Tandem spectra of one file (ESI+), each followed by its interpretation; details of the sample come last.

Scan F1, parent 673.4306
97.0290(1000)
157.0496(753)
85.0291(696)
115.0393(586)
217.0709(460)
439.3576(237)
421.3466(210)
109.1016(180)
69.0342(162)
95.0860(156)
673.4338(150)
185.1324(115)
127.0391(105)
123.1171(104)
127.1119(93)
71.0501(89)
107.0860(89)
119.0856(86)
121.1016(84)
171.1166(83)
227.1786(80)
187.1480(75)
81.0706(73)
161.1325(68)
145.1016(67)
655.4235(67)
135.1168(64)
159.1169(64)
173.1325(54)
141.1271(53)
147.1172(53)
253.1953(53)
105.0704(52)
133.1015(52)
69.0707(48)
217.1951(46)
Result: Ion formula C39H61O9+; adduct and structure open. Class: Steroids and steroid derivatives. Confidence 0.99. Collision energy 27.5.
Annotated peaks: 69.0342 C4H5O+; 69.0707 C5H9+; 71.0501 C4H7O+; 81.0706 C6H9+; 85.0291 C4H5O2+; 95.0860 C7H11+; 97.0290 C5H5O2+; 105.0704 C8H9+; 107.0860 C8H11+; 109.1016 C8H13+; 115.0393 C5H7O3+; 119.0856 C9H11+; 121.1016 C9H13+; 123.1171 C9H15+; 127.0391 C6H7O3+; 127.1119 C8H15O+; 133.1015 C10H13+; 135.1168 C10H15+; 141.1271 C9H17O+; 145.1016 C11H13+; 147.1172 C11H15+; 157.0496 C7H9O4+; 159.1169 C12H15+; 161.1325 C12H17+; 171.1166 C13H15+; 173.1325 C13H17+; 185.1324 C14H17+; 187.1480 C14H19+; 217.0709 C9H13O6+; 217.1951 C16H25+; 253.1953 C19H25+; 421.3466 C30H45O+; 439.3576 C30H47O2+; 655.4235 C39H59O8+ (loss of H2O); 673.4338 precursor

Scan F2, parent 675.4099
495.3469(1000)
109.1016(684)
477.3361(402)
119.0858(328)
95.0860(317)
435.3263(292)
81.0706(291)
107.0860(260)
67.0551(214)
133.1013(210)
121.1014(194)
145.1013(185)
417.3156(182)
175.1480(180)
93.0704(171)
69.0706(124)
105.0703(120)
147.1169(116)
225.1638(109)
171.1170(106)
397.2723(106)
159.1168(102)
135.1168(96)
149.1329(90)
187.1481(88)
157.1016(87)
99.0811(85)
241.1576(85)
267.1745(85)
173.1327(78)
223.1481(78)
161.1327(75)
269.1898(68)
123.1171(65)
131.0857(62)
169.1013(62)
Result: Ion formula C38H59O10+; adduct and structure open. Confidence 0.99. Collision energy 27.5.
Annotated peaks: 67.0551 C5H7+; 69.0706 C5H9+; 81.0706 C6H9+; 93.0704 C7H9+; 95.0860 C7H11+; 99.0811 C6H11O+; 105.0703 C8H9+; 107.0860 C8H11+; 109.1016 C8H13+; 119.0858 C9H11+; 121.1014 C9H13+; 123.1171 C9H15+; 131.0857 C10H11+; 133.1013 C10H13+; 135.1168 C10H15+; 145.1013 C11H13+; 147.1169 C11H15+; 149.1329 C11H17+; 157.1016 C12H13+; 159.1168 C12H15+; 161.1327 C12H17+; 169.1013 C13H13+; 171.1170 C13H15+; 173.1327 C13H17+; 175.1480 C13H19+; 187.1481 C14H19+; 223.1481 C17H19+; 225.1638 C17H21+; 267.1745 C19H23O+; 269.1898 C19H25O+; 417.3156 C30H41O+; 435.3263 C30H43O2+; 477.3361 C32H45O3+; 495.3469 C32H47O4+

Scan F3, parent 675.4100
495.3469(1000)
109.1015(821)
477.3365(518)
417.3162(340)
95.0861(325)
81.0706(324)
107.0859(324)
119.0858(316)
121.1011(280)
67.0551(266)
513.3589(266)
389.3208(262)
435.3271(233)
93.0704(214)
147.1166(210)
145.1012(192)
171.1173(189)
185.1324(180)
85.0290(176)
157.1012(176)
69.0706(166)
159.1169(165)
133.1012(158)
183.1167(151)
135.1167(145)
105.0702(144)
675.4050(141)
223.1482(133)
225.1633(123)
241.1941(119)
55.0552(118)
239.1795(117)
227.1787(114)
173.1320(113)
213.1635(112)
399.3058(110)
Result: Ion formula C38H59O10+; adduct and structure open. Confidence 0.99. Collision energy 27.5.
Annotated peaks: 55.0552 C4H7+; 67.0551 C5H7+; 69.0706 C5H9+; 81.0706 C6H9+; 85.0290 C4H5O2+; 93.0704 C7H9+; 95.0861 C7H11+; 105.0702 C8H9+; 107.0859 C8H11+; 109.1015 C8H13+; 119.0858 C9H11+; 121.1011 C9H13+; 133.1012 C10H13+; 135.1167 C10H15+; 145.1012 C11H13+; 147.1166 C11H15+; 157.1012 C12H13+; 159.1169 C12H15+; 171.1173 C13H15+; 173.1320 C13H17+; 183.1167 C14H15+; 185.1324 C14H17+; 213.1635 C16H21+; 223.1482 C17H19+; 225.1633 C17H21+; 239.1795 C18H23+; 389.3208 C29H41+; 417.3162 C30H41O+; 435.3271 C30H43O2+; 477.3365 C32H45O3+; 495.3469 C32H47O4+; 513.3589 C32H49O5+; 675.4050 precursor

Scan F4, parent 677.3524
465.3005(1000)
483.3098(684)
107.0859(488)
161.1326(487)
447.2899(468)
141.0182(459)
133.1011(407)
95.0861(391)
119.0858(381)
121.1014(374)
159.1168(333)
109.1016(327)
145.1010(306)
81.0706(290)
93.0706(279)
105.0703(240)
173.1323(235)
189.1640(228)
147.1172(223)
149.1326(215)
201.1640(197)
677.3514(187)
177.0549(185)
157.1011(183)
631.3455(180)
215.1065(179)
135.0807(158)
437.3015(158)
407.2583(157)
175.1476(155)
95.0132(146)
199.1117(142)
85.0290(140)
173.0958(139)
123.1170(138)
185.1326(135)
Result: Ion formula C36H53O12+; adduct and structure open. Confidence 0.97. Collision energy 27.5.
Annotated peaks: 81.0706 C6H9+; 85.0290 C4H5O2+; 93.0706 C7H9+; 95.0132 C5H3O2+; 95.0861 C7H11+; 105.0703 C8H9+; 107.0859 C8H11+; 109.1016 C8H13+; 119.0858 C9H11+; 121.1014 C9H13+; 123.1170 C9H15+; 133.1011 C10H13+; 135.0807 C9H11O+; 141.0182 C6H5O4+; 145.1010 C11H13+; 147.1172 C11H15+; 149.1326 C11H17+; 157.1011 C12H13+; 159.1168 C12H15+; 161.1326 C12H17+; 173.0958 C12H13O+; 173.1323 C13H17+; 175.1476 C13H19+; 177.0549 C10H9O3+; 185.1326 C14H17+; 189.1640 C14H21+; 199.1117 C14H15O+; 201.1640 C15H21+; 215.1065 C14H15O2+; 407.2583 C27H35O3+; 447.2899 C30H39O3+; 465.3005 C30H41O4+; 483.3098 C30H43O5+; 677.3514 precursor

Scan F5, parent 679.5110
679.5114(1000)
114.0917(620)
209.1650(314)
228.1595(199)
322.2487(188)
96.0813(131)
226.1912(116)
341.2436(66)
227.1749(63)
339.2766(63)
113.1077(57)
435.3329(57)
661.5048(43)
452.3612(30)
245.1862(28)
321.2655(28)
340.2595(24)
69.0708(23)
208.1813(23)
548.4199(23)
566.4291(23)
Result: Ion formula C36H67N6O6+; adduct and structure open. Confidence 0.90. Collision energy 27.5.
Annotated peaks: 96.0813 C6H10N+; 113.1077 C6H13N2+; 114.0917 C6H12NO+; 209.1650 C12H21N2O+; 226.1912 C12H24N3O+; 228.1595 C12H22NO3+; 245.1862 C12H25N2O3+; 321.2655 C18H33N4O+; 322.2487 C18H32N3O2+; 339.2766 C18H35N4O2+; 341.2436 C18H33N2O4+; 435.3329 C24H43N4O3+; 452.3612 C24H46N5O3+; 679.5114 precursor

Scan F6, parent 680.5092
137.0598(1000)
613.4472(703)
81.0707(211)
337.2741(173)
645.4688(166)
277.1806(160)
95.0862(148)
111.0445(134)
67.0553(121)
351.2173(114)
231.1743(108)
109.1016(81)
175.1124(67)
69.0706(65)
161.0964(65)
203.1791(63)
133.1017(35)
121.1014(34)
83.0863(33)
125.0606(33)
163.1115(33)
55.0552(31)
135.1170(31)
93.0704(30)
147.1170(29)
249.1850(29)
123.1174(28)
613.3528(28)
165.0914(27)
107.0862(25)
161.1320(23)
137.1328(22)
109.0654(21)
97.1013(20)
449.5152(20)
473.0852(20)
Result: Likely formula C39H66O8 ([M+NH4]+, ion C39H70NO8+). Confidence 0.94. Collision energy 27.5.
Annotated peaks: 67.0553 C5H7+; 69.0706 C5H9+; 81.0707 C6H9+; 95.0862 C7H11+; 109.1016 C8H13+; 111.0445 C6H7O2+; 137.0598 C8H9O2+; 161.0964 C11H13O+; 175.1124 C12H15O+; 203.1791 C15H23+; 231.1743 C16H23O+; 277.1806 C17H25O3+; 337.2741 C21H37O3+; 351.2173 C20H31O5+; 613.4472 C38H61O6+ (loss of CH9NO2)

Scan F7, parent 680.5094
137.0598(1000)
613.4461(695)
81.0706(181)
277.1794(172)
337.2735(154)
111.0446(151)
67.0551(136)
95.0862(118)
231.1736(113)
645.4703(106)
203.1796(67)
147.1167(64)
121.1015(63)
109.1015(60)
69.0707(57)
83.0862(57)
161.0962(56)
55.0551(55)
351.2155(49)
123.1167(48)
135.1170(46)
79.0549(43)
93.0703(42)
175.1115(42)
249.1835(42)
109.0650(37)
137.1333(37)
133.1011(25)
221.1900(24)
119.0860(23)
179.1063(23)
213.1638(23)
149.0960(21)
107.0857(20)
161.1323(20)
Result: Likely formula C39H66O8 ([M+NH4]+, ion C39H70NO8+). Confidence 0.94. Collision energy 27.5.
Annotated peaks: 55.0551 C4H7+; 67.0551 C5H7+; 69.0707 C5H9+; 79.0549 C6H7+; 81.0706 C6H9+; 83.0862 C6H11+; 93.0703 C7H9+; 95.0862 C7H11+; 109.1015 C8H13+; 111.0446 C6H7O2+; 121.1015 C9H13+; 123.1167 C9H15+; 135.1170 C10H15+; 137.0598 C8H9O2+; 147.1167 C11H15+; 161.0962 C11H13O+; 175.1115 C12H15O+; 203.1796 C15H23+; 277.1794 C17H25O3+; 337.2735 C21H37O3+; 613.4461 C38H61O6+ (loss of CH9NO2)

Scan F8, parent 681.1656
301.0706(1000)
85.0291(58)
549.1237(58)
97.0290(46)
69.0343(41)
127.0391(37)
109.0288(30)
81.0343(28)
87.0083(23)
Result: Likely formula C30H32O18 ([M+H]+, ion C30H33O18+). Class: Flavonoids. Confidence 0.99. Collision energy 27.5.
Annotated peaks: 69.0343 C4H5O+; 85.0291 C4H5O2+; 97.0290 C5H5O2+; 301.0706 C16H13O6+; 549.1237 C25H25O14+
Candidates for C30H32O18 [M+H]+, with the chance of each: COc1ccc(-c2oc3cc(O)cc(O)c3c(=O)c2OC2OC(COC(=O)CC(=O)O)C(O)C(O)C2OC2OCC(O)(CO)C2O)cc1 (in silico) (0.07); COc1cc(O)c2c(=O)c(OC3OC(COC(=O)CC(=O)O)C(O)C(O)C3OC3OCC(O)(CO)C3O)c(-c3ccc(O)cc3)oc2c1 (in silico) (0.05); none of these (0.88)

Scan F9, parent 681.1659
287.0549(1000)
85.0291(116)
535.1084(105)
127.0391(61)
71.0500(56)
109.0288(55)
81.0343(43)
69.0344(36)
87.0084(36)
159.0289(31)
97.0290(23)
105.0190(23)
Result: Likely formula C30H32O18 ([M+H]+, ion C30H33O18+). Class: Flavonoids. Confidence 0.98. Collision energy 27.5.
Annotated peaks: 71.0500 C4H7O+; 81.0343 C5H5O+; 85.0291 C4H5O2+; 109.0288 C6H5O2+; 127.0391 C6H7O3+; 287.0549 C15H11O6+; 535.1084 C24H23O14+
Candidates for C30H32O18 [M+H]+, with the chance of each: CC1OC(Oc2cc(O)c3c(=O)c(OC4OC(COC(=O)CC(=O)O)C(O)C(O)C4O)c(-c4ccc(O)cc4)oc3c2)C(O)C(O)C1O (in silico) (0.17); Kaempferol 3-(6G-malonylneohesperidoside), CC1OC(OC2C(Oc3c(-c4ccc(O)cc4)oc4cc(O)cc(O)c4c3=O)OC(COC(=O)CC(=O)O)C(O)C2O)C(O)C(O)C1O (0.10); none of these (0.73)

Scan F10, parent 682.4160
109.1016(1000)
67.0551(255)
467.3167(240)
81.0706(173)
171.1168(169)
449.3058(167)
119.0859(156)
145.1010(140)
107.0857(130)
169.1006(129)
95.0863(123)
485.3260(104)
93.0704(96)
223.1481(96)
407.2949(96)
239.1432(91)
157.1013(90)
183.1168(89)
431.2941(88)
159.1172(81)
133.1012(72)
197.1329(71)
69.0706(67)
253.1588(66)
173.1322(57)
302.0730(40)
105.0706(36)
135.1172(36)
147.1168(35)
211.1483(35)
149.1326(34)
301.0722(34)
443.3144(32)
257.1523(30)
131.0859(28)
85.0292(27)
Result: Likely formula C36H56O11 ([M+NH4]+, ion C36H60NO11+). Confidence 0.98. Collision energy 27.5.
Annotated peaks: 67.0551 C5H7+; 69.0706 C5H9+; 81.0706 C6H9+; 93.0704 C7H9+; 95.0863 C7H11+; 107.0857 C8H11+; 109.1016 C8H13+; 119.0859 C9H11+; 133.1012 C10H13+; 145.1010 C11H13+; 157.1013 C12H13+; 159.1172 C12H15+; 169.1006 C13H13+; 171.1168 C13H15+; 173.1322 C13H17+; 183.1168 C14H15+; 197.1329 C15H17+; 223.1481 C17H19+; 239.1432 C17H19O+; 253.1588 C18H21O+; 485.3260 C30H45O5+

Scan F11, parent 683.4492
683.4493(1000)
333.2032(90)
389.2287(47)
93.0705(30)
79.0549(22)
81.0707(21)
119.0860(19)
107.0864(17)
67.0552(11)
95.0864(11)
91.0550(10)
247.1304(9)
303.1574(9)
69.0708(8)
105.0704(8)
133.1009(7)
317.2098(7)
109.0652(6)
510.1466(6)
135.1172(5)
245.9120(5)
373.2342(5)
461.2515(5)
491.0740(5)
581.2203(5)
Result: Likely formula C39H64O8 ([M+Na]+, ion C39H64NaO8+). Confidence 0.91. Collision energy 27.5.
Annotated peaks: 67.0552 C5H7+; 69.0708 C5H9+; 79.0549 C6H7+; 81.0707 C6H9+; 91.0550 C7H7+; 93.0705 C7H9+; 95.0864 C7H11+; 105.0704 C8H9+; 107.0864 C8H11+; 109.0652 C7H9O+; 119.0860 C9H11+; 133.1009 C10H13+; 135.1172 C10H15+; 247.1304 C13H20NaO3+; 303.1574 C16H24NaO4+; 317.2098 C18H30NaO3+; 333.2032 C18H30NaO4+; 373.2342 C21H34NaO4+; 461.2515 C24H38NaO7+; 683.4493 precursor

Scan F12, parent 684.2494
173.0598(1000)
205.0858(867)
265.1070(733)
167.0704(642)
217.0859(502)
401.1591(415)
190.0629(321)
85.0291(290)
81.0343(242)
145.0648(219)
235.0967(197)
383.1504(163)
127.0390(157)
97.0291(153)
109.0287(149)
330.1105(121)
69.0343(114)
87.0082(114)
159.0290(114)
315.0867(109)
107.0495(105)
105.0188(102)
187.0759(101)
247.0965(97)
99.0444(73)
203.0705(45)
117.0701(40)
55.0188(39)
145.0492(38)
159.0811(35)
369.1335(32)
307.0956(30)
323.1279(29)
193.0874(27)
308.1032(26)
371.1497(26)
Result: Likely formula C31H38O16 ([M+NH4]+, ion C31H42NO16+). Confidence 0.99. Collision energy 27.5.
Annotated peaks: 69.0343 C4H5O+; 81.0343 C5H5O+; 85.0291 C4H5O2+; 87.0082 C3H3O3+; 97.0291 C5H5O2+; 99.0444 C5H7O2+; 105.0188 C3H5O4+; 107.0495 C7H7O+; 109.0287 C6H5O2+; 117.0701 C9H9+; 127.0390 C6H7O3+; 145.0648 C10H9O+; 159.0290 C6H7O5+; 167.0704 C9H11O3+; 173.0598 C11H9O2+; 187.0759 C12H11O2+; 190.0629 C11H10O3+•; 203.0705 C12H11O3+; 205.0858 C12H13O3+; 217.0859 C13H13O3+; 235.0967 C13H15O4+; 247.0965 C14H15O4+; 265.1070 C14H17O5+; 315.0867 C17H15O6+; 330.1105 C18H18O6+•; 383.1504 C22H23O6+; 401.1591 C22H25O7+
Candidates for C31H38O16 [M+NH4]+, with the chance of each: COc1cc(C2OCC3C(c4cc(OC)c(OC5OC(COC(=O)CC(=O)O)C(O)C(O)C5O)c(OC)c4)OCC23)cc(OC)c1O (in silico) (0.21); none of these (0.79)

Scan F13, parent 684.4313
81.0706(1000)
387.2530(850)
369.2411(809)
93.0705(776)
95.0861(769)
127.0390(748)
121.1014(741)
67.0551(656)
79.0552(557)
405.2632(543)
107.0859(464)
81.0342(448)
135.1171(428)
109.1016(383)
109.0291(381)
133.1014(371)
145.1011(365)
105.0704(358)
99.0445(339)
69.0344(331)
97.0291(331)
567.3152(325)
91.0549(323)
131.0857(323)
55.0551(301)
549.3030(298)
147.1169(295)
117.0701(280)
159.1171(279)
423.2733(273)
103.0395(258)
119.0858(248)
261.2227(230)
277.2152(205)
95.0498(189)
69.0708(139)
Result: Likely formula C36H58O11 ([M+NH4]+, ion C36H62NO11+). Confidence 0.92. Collision energy 27.5.
Annotated peaks: 55.0551 C4H7+; 67.0551 C5H7+; 69.0344 C4H5O+; 69.0708 C5H9+; 79.0552 C6H7+; 81.0342 C5H5O+; 81.0706 C6H9+; 91.0549 C7H7+; 93.0705 C7H9+; 95.0498 C6H7O+; 95.0861 C7H11+; 97.0291 C5H5O2+; 99.0445 C5H7O2+; 103.0395 C4H7O3+; 105.0704 C8H9+; 107.0859 C8H11+; 109.0291 C6H5O2+; 109.1016 C8H13+; 117.0701 C9H9+; 119.0858 C9H11+; 121.1014 C9H13+; 127.0390 C6H7O3+; 131.0857 C10H11+; 133.1014 C10H13+; 135.1171 C10H15+; 145.1011 C11H13+; 147.1169 C11H15+; 159.1171 C12H15+; 261.2227 C18H29O+; 387.2530 C24H35O4+; 405.2632 C24H37O5+; 423.2733 C24H39O6+

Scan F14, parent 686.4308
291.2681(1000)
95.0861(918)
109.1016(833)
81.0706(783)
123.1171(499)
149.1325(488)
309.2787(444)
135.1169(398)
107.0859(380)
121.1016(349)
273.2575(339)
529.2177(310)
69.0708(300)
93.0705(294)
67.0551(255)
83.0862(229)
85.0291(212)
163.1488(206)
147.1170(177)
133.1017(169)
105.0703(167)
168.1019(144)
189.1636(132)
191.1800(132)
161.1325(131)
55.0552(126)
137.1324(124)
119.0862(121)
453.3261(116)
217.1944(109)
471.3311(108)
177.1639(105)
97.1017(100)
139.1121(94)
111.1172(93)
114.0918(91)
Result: Likely formula C32H60O14 ([M+NH4]+, ion C32H64NO14+). Confidence 0.95. Collision energy 27.5.
Annotated peaks: 55.0552 C4H7+; 67.0551 C5H7+; 69.0708 C5H9+; 81.0706 C6H9+; 83.0862 C6H11+; 85.0291 C4H5O2+; 93.0705 C7H9+; 95.0861 C7H11+; 97.1017 C7H13+; 105.0703 C8H9+; 107.0859 C8H11+; 109.1016 C8H13+; 111.1172 C8H15+; 119.0862 C9H11+; 121.1016 C9H13+; 123.1171 C9H15+; 133.1017 C10H13+; 135.1169 C10H15+; 137.1324 C10H17+; 139.1121 C9H15O+; 147.1170 C11H15+; 149.1325 C11H17+; 161.1325 C12H17+; 163.1488 C12H19+; 168.1019 C9H14NO2+; 177.1639 C13H21+; 189.1636 C14H21+; 191.1800 C14H23+; 273.2575 C20H33+; 291.2681 C20H35O+; 309.2787 C20H37O2+

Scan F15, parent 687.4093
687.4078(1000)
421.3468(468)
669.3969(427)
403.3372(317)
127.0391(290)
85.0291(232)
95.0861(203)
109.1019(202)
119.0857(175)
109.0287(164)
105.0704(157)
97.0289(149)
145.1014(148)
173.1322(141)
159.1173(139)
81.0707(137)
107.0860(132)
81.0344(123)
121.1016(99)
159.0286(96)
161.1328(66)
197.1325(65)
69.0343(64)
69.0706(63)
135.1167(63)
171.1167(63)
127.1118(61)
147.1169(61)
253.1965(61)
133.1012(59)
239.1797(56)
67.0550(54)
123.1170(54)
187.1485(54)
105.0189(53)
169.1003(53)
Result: Ion formula C39H59O10+; adduct and structure open. Confidence 0.94. Collision energy 27.5.
Annotated peaks: 67.0550 C5H7+; 69.0343 C4H5O+; 69.0706 C5H9+; 81.0344 C5H5O+; 81.0707 C6H9+; 85.0291 C4H5O2+; 95.0861 C7H11+; 97.0289 C5H5O2+; 105.0189 C3H5O4+; 105.0704 C8H9+; 107.0860 C8H11+; 109.0287 C6H5O2+; 109.1019 C8H13+; 119.0857 C9H11+; 121.1016 C9H13+; 123.1170 C9H15+; 127.0391 C6H7O3+; 127.1118 C8H15O+; 133.1012 C10H13+; 135.1167 C10H15+; 145.1014 C11H13+; 147.1169 C11H15+; 159.0286 C6H7O5+; 159.1173 C12H15+; 161.1328 C12H17+; 171.1167 C13H15+; 173.1322 C13H17+; 187.1485 C14H19+; 197.1325 C15H17+; 239.1797 C18H23+; 253.1965 C19H25+; 403.3372 C30H43+; 421.3468 C30H45O+; 687.4078 precursor

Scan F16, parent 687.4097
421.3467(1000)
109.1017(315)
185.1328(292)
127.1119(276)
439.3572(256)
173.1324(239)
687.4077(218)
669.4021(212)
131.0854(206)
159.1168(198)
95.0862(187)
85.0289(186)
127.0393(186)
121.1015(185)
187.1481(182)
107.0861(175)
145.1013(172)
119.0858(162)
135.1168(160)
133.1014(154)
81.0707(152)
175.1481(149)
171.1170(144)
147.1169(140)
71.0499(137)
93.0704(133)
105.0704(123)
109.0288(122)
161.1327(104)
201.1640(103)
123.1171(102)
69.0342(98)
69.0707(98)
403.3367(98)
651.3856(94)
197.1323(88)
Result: Ion formula C39H59O10+; adduct and structure open. Confidence 0.94. Collision energy 27.5.
Annotated peaks: 69.0342 C4H5O+; 69.0707 C5H9+; 71.0499 C4H7O+; 81.0707 C6H9+; 85.0289 C4H5O2+; 93.0704 C7H9+; 95.0862 C7H11+; 105.0704 C8H9+; 107.0861 C8H11+; 109.0288 C6H5O2+; 109.1017 C8H13+; 119.0858 C9H11+; 121.1015 C9H13+; 123.1171 C9H15+; 127.0393 C6H7O3+; 127.1119 C8H15O+; 131.0854 C10H11+; 133.1014 C10H13+; 135.1168 C10H15+; 145.1013 C11H13+; 147.1169 C11H15+; 159.1168 C12H15+; 161.1327 C12H17+; 171.1170 C13H15+; 173.1324 C13H17+; 175.1481 C13H19+; 185.1328 C14H17+; 187.1481 C14H19+; 197.1323 C15H17+; 201.1640 C15H21+; 403.3367 C30H43+; 421.3467 C30H45O+; 439.3572 C30H47O2+; 669.4021 C39H57O9+ (loss of H2O); 687.4077 precursor

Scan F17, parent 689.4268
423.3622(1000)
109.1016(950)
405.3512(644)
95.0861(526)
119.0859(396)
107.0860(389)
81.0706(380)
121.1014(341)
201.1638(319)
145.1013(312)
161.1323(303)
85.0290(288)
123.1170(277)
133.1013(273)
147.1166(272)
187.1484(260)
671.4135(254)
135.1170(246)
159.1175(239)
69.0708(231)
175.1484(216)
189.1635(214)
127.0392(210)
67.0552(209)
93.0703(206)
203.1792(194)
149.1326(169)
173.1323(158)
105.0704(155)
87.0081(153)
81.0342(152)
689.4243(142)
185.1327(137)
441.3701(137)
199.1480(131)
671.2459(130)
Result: Ion formula C39H61O10+; adduct and structure open. Confidence 0.98. Collision energy 27.5.
Annotated peaks: 67.0552 C5H7+; 69.0708 C5H9+; 81.0342 C5H5O+; 81.0706 C6H9+; 85.0290 C4H5O2+; 87.0081 C3H3O3+; 93.0703 C7H9+; 95.0861 C7H11+; 105.0704 C8H9+; 107.0860 C8H11+; 109.1016 C8H13+; 119.0859 C9H11+; 121.1014 C9H13+; 123.1170 C9H15+; 127.0392 C6H7O3+; 133.1013 C10H13+; 135.1170 C10H15+; 145.1013 C11H13+; 147.1166 C11H15+; 149.1326 C11H17+; 159.1175 C12H15+; 161.1323 C12H17+; 173.1323 C13H17+; 175.1484 C13H19+; 185.1327 C14H17+; 187.1484 C14H19+; 189.1635 C14H21+; 199.1480 C15H19+; 201.1638 C15H21+; 203.1792 C15H23+; 405.3512 C30H45+; 423.3622 C30H47O+; 689.4243 precursor

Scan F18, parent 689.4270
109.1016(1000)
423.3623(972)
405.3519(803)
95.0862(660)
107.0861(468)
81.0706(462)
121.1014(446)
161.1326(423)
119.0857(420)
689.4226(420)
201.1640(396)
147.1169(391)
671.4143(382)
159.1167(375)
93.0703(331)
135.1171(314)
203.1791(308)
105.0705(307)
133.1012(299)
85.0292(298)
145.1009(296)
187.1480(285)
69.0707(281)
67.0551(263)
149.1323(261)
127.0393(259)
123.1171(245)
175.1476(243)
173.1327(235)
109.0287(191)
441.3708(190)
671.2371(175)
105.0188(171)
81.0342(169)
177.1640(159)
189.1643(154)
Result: Ion formula C39H61O10+; adduct and structure open. Confidence 0.98. Collision energy 27.5.
Annotated peaks: 67.0551 C5H7+; 69.0707 C5H9+; 81.0342 C5H5O+; 81.0706 C6H9+; 85.0292 C4H5O2+; 93.0703 C7H9+; 95.0862 C7H11+; 105.0188 C3H5O4+; 105.0705 C8H9+; 107.0861 C8H11+; 109.0287 C6H5O2+; 109.1016 C8H13+; 119.0857 C9H11+; 121.1014 C9H13+; 123.1171 C9H15+; 127.0393 C6H7O3+; 133.1012 C10H13+; 135.1171 C10H15+; 145.1009 C11H13+; 147.1169 C11H15+; 149.1323 C11H17+; 159.1167 C12H15+; 161.1326 C12H17+; 173.1327 C13H17+; 175.1476 C13H19+; 177.1640 C13H21+; 187.1480 C14H19+; 189.1643 C14H21+; 201.1640 C15H21+; 203.1791 C15H23+; 405.3519 C30H45+; 423.3623 C30H47O+; 671.4143 C39H59O9+ (loss of H2O); 689.4226 precursor

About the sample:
Species named by the depositors: Astragalus membranaceus
MS platform: Q Exactive
Dataset: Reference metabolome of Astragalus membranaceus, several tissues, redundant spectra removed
